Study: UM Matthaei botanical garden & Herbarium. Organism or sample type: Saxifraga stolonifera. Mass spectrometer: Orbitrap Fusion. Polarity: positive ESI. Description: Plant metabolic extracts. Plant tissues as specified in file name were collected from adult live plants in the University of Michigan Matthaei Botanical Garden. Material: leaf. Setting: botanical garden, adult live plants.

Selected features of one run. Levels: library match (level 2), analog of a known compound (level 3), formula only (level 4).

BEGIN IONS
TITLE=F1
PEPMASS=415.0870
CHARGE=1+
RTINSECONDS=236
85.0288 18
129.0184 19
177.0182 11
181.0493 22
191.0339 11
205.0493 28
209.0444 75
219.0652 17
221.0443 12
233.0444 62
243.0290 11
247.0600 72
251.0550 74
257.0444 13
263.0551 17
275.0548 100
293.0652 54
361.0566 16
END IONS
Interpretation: The ion is C17H19O12+. Estimated probability 1.00.
Peak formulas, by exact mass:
  m/z 85.0288 C4H5O2+
  m/z 129.0184 C5H5O4+
  m/z 177.0182 C9H5O4+
  m/z 181.0493 C9H9O4+
  m/z 191.0339 C10H7O4+
  m/z 205.0493 C11H9O4+
  m/z 209.0444 C10H9O5+
  m/z 219.0652 C12H11O4+ (loss of C5H8O8)
  m/z 221.0443 C11H9O5+ (loss of C6H10O7)
  m/z 233.0444 C12H9O5+ (loss of C5H10O7)
  m/z 247.0600 C13H11O5+ (loss of C4H8O7)
  m/z 251.0550 C12H11O6+ (loss of C5H8O6)
  m/z 257.0444 C14H9O5+ (loss of C3H10O7)
  m/z 263.0551 C13H11O6+ (loss of C4H8O6)
  m/z 275.0548 C14H11O6+ (loss of C3H8O6)
  m/z 293.0652 C14H13O7+ (loss of C3H6O5)
  m/z 361.0566 C17H13O9+ (loss of 3 H2O)

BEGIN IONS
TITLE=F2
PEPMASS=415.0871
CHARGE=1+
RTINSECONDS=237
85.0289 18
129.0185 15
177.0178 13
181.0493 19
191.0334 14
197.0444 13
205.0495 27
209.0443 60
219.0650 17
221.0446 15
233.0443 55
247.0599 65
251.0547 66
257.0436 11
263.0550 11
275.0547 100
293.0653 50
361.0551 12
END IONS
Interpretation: Likely formula C17H18O12 ([M+H]+, ion C17H19O12+). Estimated probability 1.00.
Structure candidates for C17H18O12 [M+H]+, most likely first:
  COc1c(O)cc2c(c1O)C1OC(COC(=O)CC(=O)O)C(O)C(O)C1OC2=O (in silico), p=0.19
  other, p=0.81
Peak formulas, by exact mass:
  m/z 85.0289 C4H5O2+
  m/z 129.0185 C5H5O4+
  m/z 177.0178 C9H5O4+
  m/z 181.0493 C9H9O4+
  m/z 191.0334 C10H7O4+
  m/z 197.0444 C9H9O5+
  m/z 205.0495 C11H9O4+
  m/z 209.0443 C10H9O5+
  m/z 219.0650 C12H11O4+ (loss of C5H8O8)
  m/z 221.0446 C11H9O5+ (loss of C6H10O7)
  m/z 233.0443 C12H9O5+ (loss of C5H10O7)
  m/z 247.0599 C13H11O5+ (loss of C4H8O7)
  m/z 251.0547 C12H11O6+ (loss of C5H8O6)
  m/z 263.0550 C13H11O6+ (loss of C4H8O6)
  m/z 275.0547 C14H11O6+ (loss of C3H8O6)
  m/z 293.0653 C14H13O7+ (loss of C3H6O5)
  m/z 361.0551 C17H13O9+ (loss of 3 H2O)

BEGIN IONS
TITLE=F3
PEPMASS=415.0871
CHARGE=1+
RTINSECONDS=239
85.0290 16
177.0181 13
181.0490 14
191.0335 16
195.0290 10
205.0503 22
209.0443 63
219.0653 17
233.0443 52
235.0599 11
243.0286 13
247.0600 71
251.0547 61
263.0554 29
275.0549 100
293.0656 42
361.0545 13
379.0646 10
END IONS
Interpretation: Likely formula C17H18O12 ([M+H]+, ion C17H19O12+). Estimated probability 1.00.
Structure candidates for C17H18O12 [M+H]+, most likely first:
  COc1c(O)cc2c(c1O)C1OC(COC(=O)CC(=O)O)C(O)C(O)C1OC2=O (in silico), p=0.19
  other, p=0.81
Peak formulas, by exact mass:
  m/z 85.0290 C4H5O2+
  m/z 177.0181 C9H5O4+
  m/z 181.0490 C9H9O4+
  m/z 191.0335 C10H7O4+
  m/z 195.0290 C9H7O5+
  m/z 205.0503 C11H9O4+
  m/z 209.0443 C10H9O5+
  m/z 219.0653 C12H11O4+ (loss of C5H8O8)
  m/z 233.0443 C12H9O5+ (loss of C5H10O7)
  m/z 235.0599 C12H11O5+ (loss of C5H8O7)
  m/z 247.0600 C13H11O5+ (loss of C4H8O7)
  m/z 251.0547 C12H11O6+ (loss of C5H8O6)
  m/z 263.0554 C13H11O6+ (loss of C4H8O6)
  m/z 275.0549 C14H11O6+ (loss of C3H8O6)
  m/z 293.0656 C14H13O7+ (loss of C3H6O5)

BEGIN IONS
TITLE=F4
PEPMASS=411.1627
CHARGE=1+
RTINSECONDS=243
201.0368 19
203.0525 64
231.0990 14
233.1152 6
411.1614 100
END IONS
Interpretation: Likely formula C18H28O9 ([M+Na]+, ion C18H28NaO9+). Estimated probability 0.99.
Peak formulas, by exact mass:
  m/z 201.0368 C6H10NaO6+
  m/z 203.0525 C6H12NaO6+
  m/z 231.0990 C12H16NaO3+ (loss of C6H12O6)
  m/z 233.1152 C12H18NaO3+ (loss of C6H10O6)
  m/z 411.1614 C18H28NaO9+ precursor

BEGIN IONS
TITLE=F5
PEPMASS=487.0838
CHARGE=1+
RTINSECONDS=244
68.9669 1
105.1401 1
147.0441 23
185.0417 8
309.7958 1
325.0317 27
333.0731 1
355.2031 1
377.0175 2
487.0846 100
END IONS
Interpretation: The ion is C21H20NaO12+. May be an in-source fragment. Estimated probability 0.97.
Peak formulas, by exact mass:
  m/z 147.0441 C9H7O2+
  m/z 185.0417 C6H10NaO5+
  m/z 325.0317 C15H10NaO7+ (loss of C6H10O5)
  m/z 333.0731 C18H14NaO5+ (loss of C3H6O7)
  m/z 487.0846 C21H20NaO12+ precursor

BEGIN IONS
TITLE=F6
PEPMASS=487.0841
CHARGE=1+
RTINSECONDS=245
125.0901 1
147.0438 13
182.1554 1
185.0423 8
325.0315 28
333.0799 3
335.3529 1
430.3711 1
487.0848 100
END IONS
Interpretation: The ion is C21H20NaO12+. Estimated probability 1.00.
Structure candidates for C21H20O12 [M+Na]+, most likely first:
  Isoquercitroside, O=c1c(OC2OC(C(O)CO)C(O)C2O)c(-c2ccc(O)c(O)c2)oc2cc(O)cc(O)c12, p=0.14
  Bractein, O=C1C(=Cc2cc(O)c(O)c(O)c2)Oc2cc(O)cc(OC3OC(CO)C(O)C(O)C3O)c21, p=0.08
  other, p=0.78
Peak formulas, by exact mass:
  m/z 147.0438 C9H7O2+
  m/z 185.0423 C6H10NaO5+
  m/z 325.0315 C15H10NaO7+ (loss of C6H10O5)
  m/z 487.0848 C21H20NaO12+ precursor

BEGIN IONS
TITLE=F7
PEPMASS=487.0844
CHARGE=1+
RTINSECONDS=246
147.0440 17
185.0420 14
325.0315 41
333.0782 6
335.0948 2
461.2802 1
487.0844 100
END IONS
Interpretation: The ion is C21H20NaO12+. Estimated probability 1.00.
Structure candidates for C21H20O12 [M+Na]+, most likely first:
  Isoquercitroside, O=c1c(OC2OC(C(O)CO)C(O)C2O)c(-c2ccc(O)c(O)c2)oc2cc(O)cc(O)c12, p=0.14
  Bractein, O=C1C(=Cc2cc(O)c(O)c(O)c2)Oc2cc(O)cc(OC3OC(CO)C(O)C(O)C3O)c21, p=0.08
  other, p=0.78
Peak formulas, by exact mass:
  m/z 147.0440 C9H7O2+
  m/z 185.0420 C6H10NaO5+
  m/z 325.0315 C15H10NaO7+ (loss of C6H10O5)
  m/z 487.0844 C21H20NaO12+ precursor

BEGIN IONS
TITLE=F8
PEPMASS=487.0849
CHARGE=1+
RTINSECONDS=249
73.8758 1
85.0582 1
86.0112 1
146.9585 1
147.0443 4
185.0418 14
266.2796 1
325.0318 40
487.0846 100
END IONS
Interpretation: The ion is C21H20NaO12+. Estimated probability 1.00.
Structure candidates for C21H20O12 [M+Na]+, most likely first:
  Isoquercitroside, O=c1c(OC2OC(C(O)CO)C(O)C2O)c(-c2ccc(O)c(O)c2)oc2cc(O)cc(O)c12, p=0.14
  Bractein, O=C1C(=Cc2cc(O)c(O)c(O)c2)Oc2cc(O)cc(OC3OC(CO)C(O)C(O)C3O)c21, p=0.08
  other, p=0.78
Peak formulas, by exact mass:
  m/z 147.0443 C9H7O2+
  m/z 185.0418 C6H10NaO5+
  m/z 325.0318 C15H10NaO7+ (loss of C6H10O5)
  m/z 487.0846 C21H20NaO12+ precursor

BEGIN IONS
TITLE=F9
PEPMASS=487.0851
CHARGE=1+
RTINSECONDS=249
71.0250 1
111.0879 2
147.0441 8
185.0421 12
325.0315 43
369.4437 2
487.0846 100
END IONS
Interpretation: The ion is C21H20NaO12+. Estimated probability 1.00.
Structure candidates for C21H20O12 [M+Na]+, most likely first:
  Isoquercitroside, O=c1c(OC2OC(C(O)CO)C(O)C2O)c(-c2ccc(O)c(O)c2)oc2cc(O)cc(O)c12, p=0.14
  Bractein, O=C1C(=Cc2cc(O)c(O)c(O)c2)Oc2cc(O)cc(OC3OC(CO)C(O)C(O)C3O)c21, p=0.08
  other, p=0.78
Peak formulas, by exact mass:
  m/z 147.0441 C9H7O2+
  m/z 185.0421 C6H10NaO5+
  m/z 325.0315 C15H10NaO7+ (loss of C6H10O5)
  m/z 487.0846 C21H20NaO12+ precursor

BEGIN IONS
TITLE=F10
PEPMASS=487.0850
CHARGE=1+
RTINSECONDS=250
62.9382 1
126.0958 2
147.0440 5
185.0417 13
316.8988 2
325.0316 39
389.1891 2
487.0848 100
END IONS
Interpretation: The ion is C21H20NaO12+. Estimated probability 1.00.
Structure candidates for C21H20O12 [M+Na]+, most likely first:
  Isoquercitroside, O=c1c(OC2OC(C(O)CO)C(O)C2O)c(-c2ccc(O)c(O)c2)oc2cc(O)cc(O)c12, p=0.14
  Bractein, O=C1C(=Cc2cc(O)c(O)c(O)c2)Oc2cc(O)cc(OC3OC(CO)C(O)C(O)C3O)c21, p=0.08
  other, p=0.78
Peak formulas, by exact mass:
  m/z 147.0440 C9H7O2+
  m/z 185.0417 C6H10NaO5+
  m/z 325.0316 C15H10NaO7+ (loss of C6H10O5)
  m/z 487.0848 C21H20NaO12+ precursor

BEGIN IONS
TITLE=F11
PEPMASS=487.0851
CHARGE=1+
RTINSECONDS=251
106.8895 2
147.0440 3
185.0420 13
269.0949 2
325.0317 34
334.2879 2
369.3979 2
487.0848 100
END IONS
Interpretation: The ion is C21H20NaO12+. Estimated probability 1.00.
Structure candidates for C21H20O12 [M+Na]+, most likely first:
  Isoquercitroside, O=c1c(OC2OC(C(O)CO)C(O)C2O)c(-c2ccc(O)c(O)c2)oc2cc(O)cc(O)c12, p=0.14
  Bractein, O=C1C(=Cc2cc(O)c(O)c(O)c2)Oc2cc(O)cc(OC3OC(CO)C(O)C(O)C3O)c21, p=0.08
  other, p=0.78
Peak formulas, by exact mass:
  m/z 147.0440 C9H7O2+
  m/z 185.0420 C6H10NaO5+
  m/z 269.0949 C18H14NaO+
  m/z 325.0317 C15H10NaO7+ (loss of C6H10O5)
  m/z 487.0848 C21H20NaO12+ precursor

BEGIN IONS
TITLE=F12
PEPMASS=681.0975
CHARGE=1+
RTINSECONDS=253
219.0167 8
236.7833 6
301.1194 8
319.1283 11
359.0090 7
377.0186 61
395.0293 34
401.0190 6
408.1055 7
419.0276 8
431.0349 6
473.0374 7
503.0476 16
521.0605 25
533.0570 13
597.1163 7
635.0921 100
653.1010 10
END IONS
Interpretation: No confident match or formula.

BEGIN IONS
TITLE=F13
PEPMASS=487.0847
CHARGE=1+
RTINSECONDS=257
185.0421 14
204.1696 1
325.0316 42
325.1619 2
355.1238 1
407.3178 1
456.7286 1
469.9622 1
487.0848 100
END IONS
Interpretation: The ion is C21H20NaO12+. Estimated probability 0.99.
Structure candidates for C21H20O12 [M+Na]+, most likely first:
  Isoquercitroside, O=c1c(OC2OC(C(O)CO)C(O)C2O)c(-c2ccc(O)c(O)c2)oc2cc(O)cc(O)c12, p=0.14
  Bractein, O=C1C(=Cc2cc(O)c(O)c(O)c2)Oc2cc(O)cc(OC3OC(CO)C(O)C(O)C3O)c21, p=0.08
  other, p=0.78
Peak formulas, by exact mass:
  m/z 185.0421 C6H10NaO5+
  m/z 325.0316 C15H10NaO7+ (loss of C6H10O5)
  m/z 487.0848 C21H20NaO12+ precursor

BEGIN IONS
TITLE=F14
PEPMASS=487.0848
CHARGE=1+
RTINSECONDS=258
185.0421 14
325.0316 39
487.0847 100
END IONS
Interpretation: The ion is C21H20NaO12+. Estimated probability 0.99.
Structure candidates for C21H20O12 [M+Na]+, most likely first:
  Isoquercitroside, O=c1c(OC2OC(C(O)CO)C(O)C2O)c(-c2ccc(O)c(O)c2)oc2cc(O)cc(O)c12, p=0.14
  Bractein, O=C1C(=Cc2cc(O)c(O)c(O)c2)Oc2cc(O)cc(OC3OC(CO)C(O)C(O)C3O)c21, p=0.08
  other, p=0.78
Peak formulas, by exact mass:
  m/z 185.0421 C6H10NaO5+
  m/z 325.0316 C15H10NaO7+ (loss of C6H10O5)
  m/z 487.0847 C21H20NaO12+ precursor

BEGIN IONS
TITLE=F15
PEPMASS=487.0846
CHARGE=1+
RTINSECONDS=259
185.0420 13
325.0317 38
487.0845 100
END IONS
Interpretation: The ion is C21H20NaO12+. Estimated probability 0.99.
Structure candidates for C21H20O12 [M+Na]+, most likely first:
  Isoquercitroside, O=c1c(OC2OC(C(O)CO)C(O)C2O)c(-c2ccc(O)c(O)c2)oc2cc(O)cc(O)c12, p=0.14
  Bractein, O=C1C(=Cc2cc(O)c(O)c(O)c2)Oc2cc(O)cc(OC3OC(CO)C(O)C(O)C3O)c21, p=0.08
  other, p=0.78
Peak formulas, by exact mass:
  m/z 185.0420 C6H10NaO5+
  m/z 325.0317 C15H10NaO7+ (loss of C6H10O5)
  m/z 487.0845 C21H20NaO12+ precursor

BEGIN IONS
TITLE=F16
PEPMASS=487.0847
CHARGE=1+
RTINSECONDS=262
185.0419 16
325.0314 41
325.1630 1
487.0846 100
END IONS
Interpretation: The ion is C21H20NaO12+. Estimated probability 0.99.
Structure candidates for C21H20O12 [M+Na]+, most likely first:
  Isoquercitroside, O=c1c(OC2OC(C(O)CO)C(O)C2O)c(-c2ccc(O)c(O)c2)oc2cc(O)cc(O)c12, p=0.14
  Bractein, O=C1C(=Cc2cc(O)c(O)c(O)c2)Oc2cc(O)cc(OC3OC(CO)C(O)C(O)C3O)c21, p=0.08
  other, p=0.78
Peak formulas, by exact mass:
  m/z 185.0419 C6H10NaO5+
  m/z 325.0314 C15H10NaO7+ (loss of C6H10O5)
  m/z 487.0846 C21H20NaO12+ precursor

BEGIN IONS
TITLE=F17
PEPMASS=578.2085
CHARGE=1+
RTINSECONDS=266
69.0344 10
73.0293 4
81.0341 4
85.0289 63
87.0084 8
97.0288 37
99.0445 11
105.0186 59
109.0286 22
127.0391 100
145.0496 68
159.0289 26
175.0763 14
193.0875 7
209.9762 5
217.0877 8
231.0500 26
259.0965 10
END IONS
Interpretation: Likely formula C24H32O15 ([M+NH4]+, ion C24H36NO15+). Estimated probability 0.99.
Peak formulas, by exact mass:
  m/z 69.0344 C4H5O+
  m/z 73.0293 C3H5O2+
  m/z 81.0341 C5H5O+
  m/z 85.0289 C4H5O2+
  m/z 87.0084 C3H3O3+
  m/z 97.0288 C5H5O2+
  m/z 99.0445 C5H7O2+
  m/z 105.0186 C3H5O4+
  m/z 109.0286 C6H5O2+
  m/z 127.0391 C6H7O3+
  m/z 145.0496 C6H9O4+
  m/z 159.0289 C6H7O5+
  m/z 175.0763 C11H11O2+
  m/z 231.0500 C9H11O7+
  m/z 259.0965 C15H15O4+

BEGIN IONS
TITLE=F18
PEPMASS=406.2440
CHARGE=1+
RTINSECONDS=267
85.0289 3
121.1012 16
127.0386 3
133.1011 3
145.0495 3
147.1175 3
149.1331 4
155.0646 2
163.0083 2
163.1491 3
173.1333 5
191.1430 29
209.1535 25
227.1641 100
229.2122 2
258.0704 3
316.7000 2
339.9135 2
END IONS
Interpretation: Likely formula C19H32O8 ([M+NH4]+, ion C19H36NO8+). Estimated probability 0.97.
Peak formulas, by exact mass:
  m/z 121.1012 C9H13+
  m/z 173.1333 C13H17+
  m/z 191.1430 C13H19O+
  m/z 209.1535 C13H21O2+ (loss of C6H15NO6)
  m/z 227.1641 C13H23O3+ (loss of C6H13NO5)

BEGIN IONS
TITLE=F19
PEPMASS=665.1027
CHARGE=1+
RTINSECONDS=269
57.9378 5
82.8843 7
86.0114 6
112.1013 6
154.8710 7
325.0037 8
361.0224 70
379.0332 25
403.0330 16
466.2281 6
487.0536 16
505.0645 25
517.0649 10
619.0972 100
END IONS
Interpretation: Unknown.

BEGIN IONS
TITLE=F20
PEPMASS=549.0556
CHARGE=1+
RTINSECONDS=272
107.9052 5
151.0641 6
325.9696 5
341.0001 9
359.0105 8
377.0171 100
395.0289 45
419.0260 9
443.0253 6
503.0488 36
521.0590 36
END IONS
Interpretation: Unassigned.

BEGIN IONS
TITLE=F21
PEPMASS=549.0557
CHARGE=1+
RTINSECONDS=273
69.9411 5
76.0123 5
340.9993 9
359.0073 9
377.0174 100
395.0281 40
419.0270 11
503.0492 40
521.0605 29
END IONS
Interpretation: Unknown.

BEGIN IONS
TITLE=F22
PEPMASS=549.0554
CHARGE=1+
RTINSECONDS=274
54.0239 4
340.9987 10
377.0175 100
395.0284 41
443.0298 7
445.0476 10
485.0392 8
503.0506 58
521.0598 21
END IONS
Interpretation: No annotation.

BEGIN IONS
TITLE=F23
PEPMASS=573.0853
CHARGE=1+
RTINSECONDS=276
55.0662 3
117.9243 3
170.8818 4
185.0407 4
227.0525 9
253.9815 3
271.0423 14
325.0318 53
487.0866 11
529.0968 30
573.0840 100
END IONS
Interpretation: Level 3: C24H22O15 | [M+Na]+ | Quercetin 3-O-malonylglucoside or isomer | O=C(O)CC(=O)OCC1OC(Oc2c(-c3ccc(O)c(O)c3)oc3cc(O)cc(O)c3c2=O)C(O)C(O)C1O. Compound class: Phenylpropanoids and polyketides > Flavonoids.
Peak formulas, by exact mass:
  m/z 227.0525 C8H12NaO6+
  m/z 271.0423 C9H12NaO8+
  m/z 325.0318 C15H10NaO7+
  m/z 487.0866 C21H20NaO12+ (loss of C3H2O3)
  m/z 529.0968 C23H22NaO13+ (loss of CO2)
  m/z 573.0840 C24H22NaO15+ precursor

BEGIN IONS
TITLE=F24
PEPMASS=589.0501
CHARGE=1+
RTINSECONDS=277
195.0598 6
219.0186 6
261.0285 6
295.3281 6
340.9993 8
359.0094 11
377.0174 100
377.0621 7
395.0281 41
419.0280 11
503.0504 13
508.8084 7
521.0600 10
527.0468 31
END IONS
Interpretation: Unknown.

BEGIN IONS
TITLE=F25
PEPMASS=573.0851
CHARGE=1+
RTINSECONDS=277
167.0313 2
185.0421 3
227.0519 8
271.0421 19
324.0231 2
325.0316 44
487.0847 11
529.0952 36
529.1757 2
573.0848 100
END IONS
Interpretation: C24H22O15, [M+Na]+: Quercetin 3-O-malonylglucoside or an isomer (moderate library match). O=C(O)CC(=O)OCC1OC(Oc2c(-c3ccc(O)c(O)c3)oc3cc(O)cc(O)c3c2=O)C(O)C(O)C1O. Class: Phenylpropanoids and polyketides > Flavonoids.
Peak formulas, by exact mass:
  m/z 167.0313 C6H8NaO4+
  m/z 185.0421 C6H10NaO5+
  m/z 271.0421 C9H12NaO8+
  m/z 325.0316 C15H10NaO7+
  m/z 487.0847 C21H20NaO12+ (loss of C3H2O3)
  m/z 529.0952 C23H22NaO13+ (loss of CO2)
  m/z 573.0848 C24H22NaO15+ precursor

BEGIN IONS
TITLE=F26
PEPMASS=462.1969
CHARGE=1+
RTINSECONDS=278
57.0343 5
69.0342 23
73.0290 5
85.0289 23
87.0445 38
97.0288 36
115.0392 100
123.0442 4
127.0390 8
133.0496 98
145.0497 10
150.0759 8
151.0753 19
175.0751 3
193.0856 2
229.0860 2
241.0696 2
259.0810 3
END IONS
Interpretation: Level 3: related to the [M+NH4]+ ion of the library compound, CC(C)=CCc1cc(OC2OC(COC3OCC(O)(CO)C3O)C(O)C(O)C2O)ccc1O, with -C2H4 (-28.0313 Da). Ion C20H32NO11+, neutral C20H28O11. Treat the relationship as a lead only.
Peak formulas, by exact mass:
  m/z 57.0343 C3H5O+
  m/z 69.0342 C4H5O+
  m/z 73.0290 C3H5O2+
  m/z 85.0289 C4H5O2+
  m/z 87.0445 C4H7O2+
  m/z 97.0288 C5H5O2+
  m/z 115.0392 C5H7O3+
  m/z 123.0442 C7H7O2+
  m/z 127.0390 C6H7O3+
  m/z 133.0496 C5H9O4+
  m/z 145.0497 C6H9O4+
  m/z 150.0759 C5H12NO4+
  m/z 151.0753 C9H11O2+
  m/z 175.0751 C11H11O2+
  m/z 193.0856 C11H13O3+
  m/z 229.0860 C14H13O3+
  m/z 259.0810 C11H15O7+

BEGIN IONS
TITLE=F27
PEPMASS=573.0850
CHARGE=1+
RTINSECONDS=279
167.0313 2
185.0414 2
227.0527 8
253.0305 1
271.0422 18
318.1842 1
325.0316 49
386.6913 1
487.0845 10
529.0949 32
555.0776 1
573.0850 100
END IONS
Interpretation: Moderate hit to Quercetin 3-O-malonylglucoside, O=C(O)CC(=O)OCC1OC(Oc2c(-c3ccc(O)c(O)c3)oc3cc(O)cc(O)c3c2=O)C(O)C(O)C1O; C24H22O15 as [M+Na]+. The formula is firmer than the structure. Class: Phenylpropanoids and polyketides / Flavonoids.
Peak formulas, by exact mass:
  m/z 167.0313 C6H8NaO4+
  m/z 185.0414 C6H10NaO5+
  m/z 227.0527 C8H12NaO6+
  m/z 271.0422 C9H12NaO8+
  m/z 325.0316 C15H10NaO7+
  m/z 487.0845 C21H20NaO12+ (loss of C3H2O3)
  m/z 529.0949 C23H22NaO13+ (loss of CO2)
  m/z 573.0850 C24H22NaO15+ precursor

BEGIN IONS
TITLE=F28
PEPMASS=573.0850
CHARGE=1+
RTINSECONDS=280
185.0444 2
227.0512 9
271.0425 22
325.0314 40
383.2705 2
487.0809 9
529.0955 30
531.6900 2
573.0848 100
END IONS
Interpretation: Tentative: Quercetin 3-O-malonylglucoside (C24H22O15, [M+Na]+), O=C(O)CC(=O)OCC1OC(Oc2c(-c3ccc(O)c(O)c3)oc3cc(O)cc(O)c3c2=O)C(O)C(O)C1O, or a close isomer. (Phenylpropanoids and polyketides > Flavonoids).
Peak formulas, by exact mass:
  m/z 185.0444 C8H9O5+
  m/z 271.0425 C9H12NaO8+
  m/z 325.0314 C15H10NaO7+
  m/z 529.0955 C23H22NaO13+ (loss of CO2)
  m/z 573.0848 C24H22NaO15+ precursor

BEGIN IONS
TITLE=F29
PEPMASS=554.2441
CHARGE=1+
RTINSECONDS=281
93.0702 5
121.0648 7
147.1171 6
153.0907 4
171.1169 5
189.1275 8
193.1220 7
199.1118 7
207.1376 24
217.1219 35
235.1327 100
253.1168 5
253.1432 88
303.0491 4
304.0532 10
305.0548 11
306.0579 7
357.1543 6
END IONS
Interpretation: Likely formula C23H36O14 ([M+NH4]+, ion C23H40NO14+). Likely class: Fatty Acyls. Estimated probability 0.97.
Peak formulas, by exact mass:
  m/z 93.0702 C7H9+
  m/z 121.0648 C8H9O+
  m/z 147.1171 C11H15+
  m/z 153.0907 C9H13O2+
  m/z 171.1169 C13H15+
  m/z 189.1275 C13H17O+
  m/z 193.1220 C12H17O2+
  m/z 199.1118 C14H15O+
  m/z 207.1376 C13H19O2+
  m/z 217.1219 C14H17O2+
  m/z 235.1327 C14H19O3+
  m/z 253.1432 C14H21O4+
  m/z 357.1543 C17H25O8+ (loss of C6H15NO6)
